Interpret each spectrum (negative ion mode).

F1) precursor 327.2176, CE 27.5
327.2176/100 = C18H31O5- (precursor)
171.1026/25 = C9H15O3- (loss of C9H16O2)
211.1338/18 = C12H19O3- (loss of C6H12O2)
85.0295/11 = C4H5O2-
229.1443/11 = C12H21O4- (loss of C6H10O)
97.0659/4 = C6H9O-
183.1387/4 = C11H19O2- (loss of C7H12O3)
291.1962/4 = C18H27O3- (loss of 2 H2O)
57.0345/3 = C3H5O-
221.1183/3
69.0346/3
127.1130/3 = C8H15O-
137.0974/2
239.1287/2 = C13H19O4- (loss of C5H12O)
125.0972/2
172.1066/2
97.0293/2 = C5H5O2-
201.1125/1
209.1180/1 = C12H17O3- (loss of C6H14O2)
185.1180/1 = C10H17O3- (loss of C8H14O2)
309.2069/1 = C18H29O4- (loss of H2O)
193.1231/1 = C12H17O2- (loss of C6H14O3)
Which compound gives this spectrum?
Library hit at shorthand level: FA 18:2;O3 | C18H32O5 | [M-H]-. (fatty acid).

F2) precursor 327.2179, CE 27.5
327.2176/100 = C18H31O5- (precursor)
211.1338/21 = C12H19O3- (loss of C6H12O2)
215.0560/21
175.0248/19
174.0170/18
229.1443/16 = C12H21O4- (loss of C6H10O)
247.0280/12
171.1027/12 = C9H15O3- (loss of C9H16O2)
115.0038/11 = C4H3O4-
85.0295/7 = C4H5O2-
96.9931/6 = C4HO3-
155.0350/6 = C7H7O4- (loss of C11H24O)
95.0138/6 = C5H3O2-
183.1389/6 = C11H19O2- (loss of C7H12O3)
97.0660/6 = C6H9O-
68.9982/5 = C3HO2-
148.0530/5 = C9H8O2-•
83.0503/5 = C5H7O-
64.9525/4
93.0344/4 = C6H5O-
71.0139/4 = C3H3O2-
87.0088/4 = C3H3O3-
Annotation?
Ion C18H31O5-, likely [M-H]- of C18H32O5; structure open.

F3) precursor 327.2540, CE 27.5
253.2172/100 = C16H29O2- (loss of C3H6O2)
235.2068/28 = C16H27O- (loss of C3H8O3)
83.0502/20 = C5H7O-
59.0138/7 = C2H3O2-
254.2206/7
185.0077/6
253.2440/5
91.0400/4
81.0347/3
99.8796/2
Which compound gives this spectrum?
Ion formula C19H35O4-; adduct and structure open. Likely class: Glycerolipids.

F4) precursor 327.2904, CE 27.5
59.0138/100 = C2H3O2-
327.2904/88 = C20H39O3- (precursor)
185.0071/7
70.9213/7
168.0919/3
185.9758/3
54.9624/3
Which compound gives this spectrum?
Ion C20H39O3-, likely [M-H]- of C20H40O3; structure open.
Structure candidates for C20H40O3 [M-H]-, most likely first: 3-hydroxyeicosanoate, CCCCCCCCCCCCCCCCCC(O)CC(=O)O: 18%; other: 82%

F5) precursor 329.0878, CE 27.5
122.0374/100 = C7H6O2-•
123.0461/11 = C7H7O2-
161.0457/10 = C6H9O5- (loss of C8H8O4)
71.0138/8 = C3H3O2-
101.0244/6 = C4H5O3-
165.0557/5 = C9H9O3- (loss of C5H8O6)
113.0246/4
329.0868/4 = C14H17O9- (precursor)
85.0296/3
154.9641/2
73.0294/2
109.0297/2
121.0298/2
Annotation?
Ion C14H17O9-, likely [M-H]- of C14H18O9; structure open. Likely class: Organooxygen compounds.

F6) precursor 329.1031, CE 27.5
135.0453/100 = C8H7O2- (loss of C10H10O4)
107.0503/27 = C7H7O-
193.0506/26 = C10H9O4- (loss of C8H8O2)
134.0374/23 = C8H6O2-•
160.0166/6
106.0425/5
133.0295/5
136.0487/5
178.0269/4
149.0607/4 = C9H9O2- (loss of C9H8O4)
329.1031/4 = C18H17O6- (precursor)
175.0397/3
123.0456/2
What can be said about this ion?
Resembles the [M-H]- spectrum of Blumeatin (COc1cc(O)c2c(c1)OC(c1cc(O)cc(O)c1)CC2=O, m/z 301.0718); the precursor differs by +C2H4. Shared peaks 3, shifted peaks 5. Likely C18H18O6, observed as [M-H]-. The formula is firmer than the structure. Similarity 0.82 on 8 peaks.

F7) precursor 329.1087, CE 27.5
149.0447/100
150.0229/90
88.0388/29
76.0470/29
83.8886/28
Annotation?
Unassigned.

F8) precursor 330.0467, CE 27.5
330.0466/100 = C12H12NO10- (precursor)
270.0255/28 = C10H8NO8- (loss of C2H4O2)
168.0301/25 = C7H6NO4- (loss of C5H6O6)
124.0041/17
186.0407/17 = C7H8NO5- (loss of C5H4O5)
87.0088/15 = C3H3O3-
112.0042/14 = C4H2NO3-
68.9982/14 = C3HO2-
138.0197/14 = C6H4NO3- (loss of C6H8O7)
184.0250/12 = C7H6NO5- (loss of C5H6O5)
96.9931/10 = C4HO3-
140.0355/9 = C6H6NO3- (loss of C6H6O7)
99.0090/9 = C4H3O3-
110.0249/8 = C5H4NO2-
226.0356/8 = C9H8NO6- (loss of C3H4O4)
126.0198/8 = C5H4NO3-
198.0404/7 = C8H8NO5- (loss of C4H4O5)
68.0142/7 = C3H2NO-
127.0035/5 = C5H3O4-
150.0559/5 = C8H8NO2- (loss of C4H4O8)
94.0300/5 = C5H4NO-
124.0405/5 = C6H6NO2-
Annotation?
Formula only (level 4): ion C12H12NO10-; adduct uncertain.

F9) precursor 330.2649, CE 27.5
241.2172/100 = C15H29O2- (loss of C3H7NO2)
86.0249/36 = C3H4NO2-
70.0298/28 = C3H4NO-
88.0406/24 = C3H6NO2-
71.0139/18 = C3H3O2-
59.0138/17 = C2H3O2-
211.2065/15 = C14H27O- (loss of C4H9NO3)
72.0092/7 = C2H2NO2-
242.2205/7
239.2010/7
100.0406/6 = C4H6NO2-
285.2078/6 = C16H29O4- (loss of C2H7N)
73.0293/5 = C3H5O2-
58.0058/5
264.2322/5
253.2170/4 = C16H29O2- (loss of C2H7NO2)
72.9931/4
312.2546/3
61.9880/3
51.0748/2
59.0113/2
Which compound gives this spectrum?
Ion formula C18H36NO4-; adduct and structure open.

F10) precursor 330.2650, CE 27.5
74.0247/100 = C2H4NO2-
330.2651/30 = C18H36NO4- (precursor)
225.2220/5 = C15H29O- (loss of C3H7NO3)
72.0091/3
255.2331/2
What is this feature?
Ion C18H36NO4-, likely [M-H]- of C18H37NO4; structure open.

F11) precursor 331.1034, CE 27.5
153.0194/100 = C7H5O4- (loss of C7H14O5)
168.0427/53 = C8H8O4-•
167.0350/11 = C8H7O4- (loss of C6H12O5)
169.0503/9 = C8H9O4- (loss of C6H10O5)
137.9958/9
125.0245/8 = C6H5O3-
110.0009/5
113.0244/5 = C5H5O3-
331.1027/5 = C14H19O9- (precursor)
154.0259/5
85.0295/4 = C4H5O2-
152.0114/4
285.0401/4
84.0092/4
71.0137/3
284.0332/3
139.0039/2
255.0297/2
155.0352/2
59.0137/2
169.0147/2
What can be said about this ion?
Ion formula C14H19O9-; adduct and structure open. Likely class: Organooxygen compounds.

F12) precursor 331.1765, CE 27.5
71.0139/100 = C3H3O2-
101.0245/64 = C4H5O3-
59.0138/48 = C2H3O2-
161.0457/39 = C6H9O5- (loss of C10H18O2)
113.0246/39 = C5H5O3-
85.0296/37 = C4H5O2-
89.0245/29 = C3H5O3-
73.0295/25 = C3H5O2-
221.0668/19 = C8H13O7- (loss of C8H14)
131.0352/18 = C5H7O4-
87.0088/14 = C3H3O3-
83.0140/12 = C4H3O2-
119.0352/11 = C4H7O4-
99.0088/10 = C4H3O3-
159.0300/8 = C6H7O5- (loss of C10H20O2)
95.0140/7 = C5H3O2-
55.0188/5 = C3H3O-
143.0351/4
151.1125/4
57.0344/3
72.9931/3
79.9575/3
Annotation?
Ion C16H27O7-, likely [M-H]- of C16H28O7; structure open. Likely class: Prenol lipids.

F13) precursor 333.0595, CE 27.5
333.0590/100 = C9H18O11P- (precursor)
78.9590/95 = O3P-
152.9958/76 = C3H6O5P- (loss of C6H12O6)
241.0118/39 = C6H10O8P- (loss of C3H8O3)
96.9697/17 = H2O4P-
171.0063/9 = C3H8O6P- (loss of C6H10O5)
259.0217/2
Best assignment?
Ion C9H18O11P-, likely [M-H]- of C9H19O11P; structure open. Likely class: Glycerophospholipids.
Structure candidates for C9H19O11P [M-H]-, most likely first: Glycerylphosphoinositol, O=P(O)(OCC(O)CO)OC1C(O)C(O)C(O)C(O)C1O: 49%; O=P(O)(OCC(O)CO)OC1OC(CO)C(O)C(O)C1O: 7%; O=P(O)(OC(CO)CO)OC1C(O)C(O)C(O)C(O)C1O (in silico): 3%; other: 41%

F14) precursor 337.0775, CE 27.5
337.0774/100 = C12H17O11- (precursor)
113.9958/22 = C4H2O4-•
277.0564/21 = C10H13O9- (loss of C2H4O2)
174.0169/17 = C6H6O6-•
115.0039/9 = C4H3O4-
113.0245/7 = C5H5O3-
85.0295/6 = C4H5O2-
99.0087/5 = C4H3O3-
157.0147/5 = C6H5O5- (loss of C6H12O6)
68.9981/4 = C3HO2-
71.0138/4 = C3H3O2-
87.0086/4 = C3H3O3-
111.0088/3 = C5H3O3-
127.0037/3 = C5H3O4-
129.0196/3 = C5H5O4-
149.0457/3
59.0137/2 = C2H3O2-
89.0243/2 = C3H5O3-
83.0137/2 = C4H3O2-
101.0246/2 = C4H5O3-
95.0140/1 = C5H3O2-
169.0144/1 = C7H5O5- (loss of C5H12O6)
What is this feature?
Putatively ascorbyl glucoside (C12H18O11, [M-H]-): O=C1OC(C(O)CO)C(O)=C1OC1OC(CO)C(O)C(O)C1O Stereochemistry is not determined. Belongs to Fatty Acyls. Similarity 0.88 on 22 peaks.

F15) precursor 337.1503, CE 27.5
337.1502/100 = C14H25O9- (precursor)
59.0138/71 = C2H3O2-
89.0245/47 = C3H5O3-
71.0138/44 = C3H3O2-
101.0244/29 = C4H5O3-
119.0350/25 = C4H7O4-
113.0245/18 = C5H5O3-
85.0295/7 = C4H5O2-
95.0138/4 = C5H3O2-
143.0348/4 = C6H7O4- (loss of C8H18O5)
58.0059/3
72.9930/3 = C2HO3-
179.0562/2
87.0088/2
83.0141/2
73.0293/2
131.0350/2
161.0457/2
149.0457/1
Best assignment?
Ion formula C14H25O9-; adduct and structure open.

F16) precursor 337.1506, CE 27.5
337.1504/100 = C14H25O9- (precursor)
59.0138/87 = C2H3O2-
71.0138/48 = C3H3O2-
89.0245/43 = C3H5O3-
101.0245/33 = C4H5O3-
119.0351/22 = C4H7O4-
113.0246/19 = C5H5O3-
85.0296/11 = C4H5O2-
143.0461/5
95.0140/4 = C5H3O2-
128.0353/4
72.9931/4 = C2HO3-
272.0892/4
58.0060/3
83.0140/3
87.0088/3
179.0560/3
73.0294/2
254.0786/2
74.0247/2
149.0458/2
What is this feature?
Ion formula C14H25O9-; adduct and structure open.

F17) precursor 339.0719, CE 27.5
133.0144/100 = C4H5O5-
223.0612/91 = C11H11O5- (loss of C4H4O4)
149.0244/82 = C8H5O3- (loss of C7H10O6)
164.0478/76 = C9H8O3-•
79.9397/59
115.0038/52 = C4H3O4-
71.0138/31 = C3H3O2-
122.9945/26
215.0558/25
121.0296/17 = C7H5O2-
79.9574/15
111.9295/10
112.9374/9
175.0246/7
274.9550/7
179.0717/6 = C10H11O3- (loss of C5H4O6)
96.9932/6
59.0137/6
150.0277/5
68.9982/5
165.0514/5
155.0348/5
Which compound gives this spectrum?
Tentative: Sinapoyl malate (C15H16O9, [M-H]-), c1(O)c(OC)cc(C=CC(=O)OC(CC(=O)O)C(=O)O)cc1OC, or a close isomer. (Phenylpropanoids and polyketides / Cinnamic acids and derivatives). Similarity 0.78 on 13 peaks.

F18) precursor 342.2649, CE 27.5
342.2649/100 = C19H36NO4- (precursor)
314.2704/22 = C18H36NO3- (loss of CO)
86.0249/20 = C3H4NO2-
253.2167/19
255.2331/16 = C16H31O2- (loss of C3H5NO2)
59.0138/8 = C2H3O2-
88.0405/8 = C3H6NO2-
225.2222/8 = C15H29O- (loss of C4H7NO3)
294.2440/7 = C18H32NO2- (loss of CH4O2)
252.2336/6 = C16H30NO- (loss of C3H6O3)
248.2382/6 = C17H30N- (loss of C2H6O4)
276.2333/4 = C18H30NO- (loss of CH6O3)
315.2715/3
71.0136/3 = C3H3O2-
70.0298/3 = C3H4NO-
84.0216/3
254.2217/2
58.0060/2
236.9007/2
85.0295/2 = C4H5O2-
89.0243/2 = C3H5O3-
193.0535/2
What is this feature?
Ion C19H36NO4-, likely [M-H]- of C19H37NO4; structure open.
Structure candidates for C19H37NO4 [M-H]-, most likely first: N-[(E,2S,3R,6R)-1,3,6-trihydroxyoctadec-4-en-2-yl]formamide, CCCCCCCCCCCCC(O)C=CC(O)C(CO)NC=O: 39%; N-(2,3-dihydroxypropyl)-2-oxohexadecanamide, CCCCCCCCCCCCCCC(=O)C(=O)NCC(O)CO: 5%; CCCCCCCCCCCCCCC(O)C1OC(=O)NC1CO: 3%; other: 53%

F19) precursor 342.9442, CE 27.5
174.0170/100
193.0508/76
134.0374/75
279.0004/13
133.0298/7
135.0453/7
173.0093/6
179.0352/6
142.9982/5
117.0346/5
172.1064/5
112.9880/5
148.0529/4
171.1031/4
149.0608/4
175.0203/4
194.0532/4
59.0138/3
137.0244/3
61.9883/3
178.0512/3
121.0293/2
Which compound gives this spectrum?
Unknown.

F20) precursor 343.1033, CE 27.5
135.0453/100 = C8H7O2-
163.0402/55 = C9H7O3- (loss of C6H12O6)
123.0089/26
107.0503/23 = C7H7O-
137.0610/16 = C8H9O2-
181.0504/15 = C9H9O4- (loss of C6H10O5)
59.0138/14 = C2H3O2-
138.0323/14 = C7H6O3-•
139.0402/12 = C7H7O3-
343.1017/12 = C15H19O9- (precursor)
124.0165/11 = C6H4O3-•
71.0139/10 = C3H3O2-
271.1173/9
89.0245/9 = C3H5O3-
119.0503/7 = C8H7O-
136.0484/6
101.0243/5 = C4H5O3-
210.1007/5
161.0242/3
121.0296/3
72.0091/3
166.0270/2
What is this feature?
Ion C15H19O9-, likely [M-H]- of C15H20O9; structure open.

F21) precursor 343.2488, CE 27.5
343.2487/100 = C19H35O5- (precursor)
171.1026/46 = C9H15O3- (loss of C10H20O2)
193.0505/14
134.0375/13 = C8H6O2-•
225.1495/11 = C13H21O3- (loss of C6H14O2)
193.1236/8
121.1019/6 = C9H13-
293.2119/4 = C18H29O3- (loss of CH6O2)
99.0816/4 = C6H11O-
174.0168/3
61.9883/3
243.1601/2 = C13H23O4- (loss of C6H12O)
59.0138/2 = C2H3O2-
172.1065/2
137.0969/2 = C9H13O-
69.0346/2
134.0470/2
135.0445/1
117.0345/1
139.1126/1
165.0914/1
97.0658/1
What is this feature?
Ion C19H35O5-, likely [M-H]- of C19H36O5; structure open. Likely class: Fatty Acyls.
Structure candidates for C19H36O5 [M-H]-, most likely first: 9,13-dihydroxy-12-methoxyoctadec-10-enoic acid, CCCCCC(O)C(C=CC(O)CCCCCCCC(=O)O)OC: 30%; 9,13-dihydroxy-10-methoxyoctadec-11-enoic acid, CCCCCC(O)C=CC(OC)C(O)CCCCCCCC(=O)O: 5%; 12,13-dihydroxy-11-methoxy-9-octadecenoic acid, CCCCCC(O)C(O)C(C=CCCCCCCCC(=O)O)OC: 4%; other: 61%

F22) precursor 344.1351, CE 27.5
164.0716/100 = C9H10NO2- (loss of C6H12O6)
147.0453/38 = C9H7O2- (loss of C6H15NO6)
89.0245/35 = C3H5O3-
59.0139/35 = C2H3O2-
71.0139/33 = C3H3O2-
72.0091/14 = C2H2NO2-
151.0036/12
169.0142/11 = C7H5O5- (loss of C8H17NO3)
101.0244/9 = C4H5O3-
113.0243/9 = C5H5O3-
179.0563/7 = C6H11O6- (loss of C9H11NO2)
119.0350/7 = C4H7O4-
71.0972/6
87.0090/5 = C3H3O3-
165.0554/5 = C9H9O3- (loss of C6H13NO5)
78.9591/5
150.0316/5
72.9931/5 = C2HO3-
228.1718/5
149.0242/5 = C8H5O3- (loss of C7H17NO5)
123.0094/4
138.0325/4
Identity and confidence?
Ion formula C15H22NO8-; adduct and structure open.
Structure candidates for C15H23NO8 [M-H]-, most likely first: NC(Cc1ccccc1)C(=O)OC(O)C(O)C(O)C(O)C(O)CO: 34%; O=C(O)C(Cc1ccccc1)NC(O)C(O)C(O)C(O)C(O)CO: 8%; other: 58%

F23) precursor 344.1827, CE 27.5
309.1456/100 = C15H21N2O5- (loss of H2O + NH3)
130.0874/60 = C6H12NO2-
326.1720/49 = C15H24N3O5- (loss of H2O)
152.0717/30 = C8H10NO2- (loss of C7H16N2O4)
344.1815/19 = C15H26N3O6- (precursor)
98.0247/19 = C4H4NO2-
138.0925/17 = C8H12NO-
116.0717/11 = C5H10NO2-
229.1557/10 = C11H21N2O3- (loss of C4H5NO3)
221.1660/10 = C13H21N2O- (loss of C2H5NO5)
166.0870/10 = C9H12NO2- (loss of C6H14N2O4)
310.1485/9
247.1448/8 = C14H19N2O2- (loss of CH7NO4)
265.1558/8 = C14H21N2O3- (loss of CH5NO3)
124.0768/8 = C7H10NO-
96.0090/8 = C4H2NO2-
211.1449/7 = C11H19N2O2- (loss of C4H7NO4)
113.0354/7 = C4H5N2O2-
300.1567/7 = C13H22N3O5- (loss of C2H4O)
185.1663/6 = C10H21N2O- (loss of C5H5NO5)
126.0559/6 = C6H8NO2-
125.0723/5 = C6H9N2O-
Identity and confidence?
Ion C15H26N3O6-, likely [M-H]- of C15H27N3O6; structure open. Likely class: Polypeptides.
Structure candidates for C15H27N3O6 [M-H]-, most likely first: Asp-Leu-Val, CC(C)CC(NC(=O)C(N)CC(=O)O)C(=O)NC(C(=O)O)C(C)C: 8%; Asp-Val-Ile, CCC(C)C(NC(=O)C(NC(=O)C(N)CC(=O)O)C(C)C)C(=O)O: 7%; Asp-Val-Leu, CC(C)CC(NC(=O)C(NC(=O)C(N)CC(=O)O)C(C)C)C(=O)O: 6%; Asp-Ile-Val, CCC(C)C(NC(=O)C(N)CC(=O)O)C(=O)NC(C(=O)O)C(C)C: 4%; other: 75%

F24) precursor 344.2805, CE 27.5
88.0405/100 = C3H6NO2-
100.0405/99 = C4H6NO2-
344.2806/71 = C19H38NO4- (precursor)
267.2327/31 = C17H31O2- (loss of C2H7NO2)
255.2331/22 = C16H31O2- (loss of C3H7NO2)
308.2597/21 = C19H34NO2- (loss of 2 H2O)
60.0455/14 = C2H6NO-
70.0298/14 = C3H4NO-
225.2221/13 = C15H29O- (loss of C4H9NO3)
86.0247/11 = C3H4NO2-
316.2854/11 = C18H38NO3- (loss of CO)
253.2174/10 = C16H29O2- (loss of C3H9NO2)
284.2598/9 = C17H34NO2- (loss of C2H4O2)
312.2551/8 = C18H34NO3- (loss of CH4O)
71.1008/5
278.2497/5 = C18H32NO- (loss of CH6O3)
309.2634/4
59.0138/4
237.2228/4
71.1040/3
58.0298/3
72.0093/2
What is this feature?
Ion formula C19H38NO4-; adduct and structure open.

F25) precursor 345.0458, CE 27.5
151.0036/100
169.0142/79 = C7H5O5- (loss of C6H8O6)
345.0460/24 = C13H13O11- (precursor)
107.0140/13
65.0032/6 = C4HO-
83.0139/4 = C4H3O2-
170.0178/4
125.0243/4
152.0069/4
What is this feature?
Ion C13H13O11-, likely [M-H]- of C13H14O11; structure open. Likely class: Organooxygen compounds.

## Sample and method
Study organism: Allium macrostemon
Mass spectrometer: Q Exactive
Dataset: Reference metabolome of Allium macrostemon, several tissues, redundant spectra removed
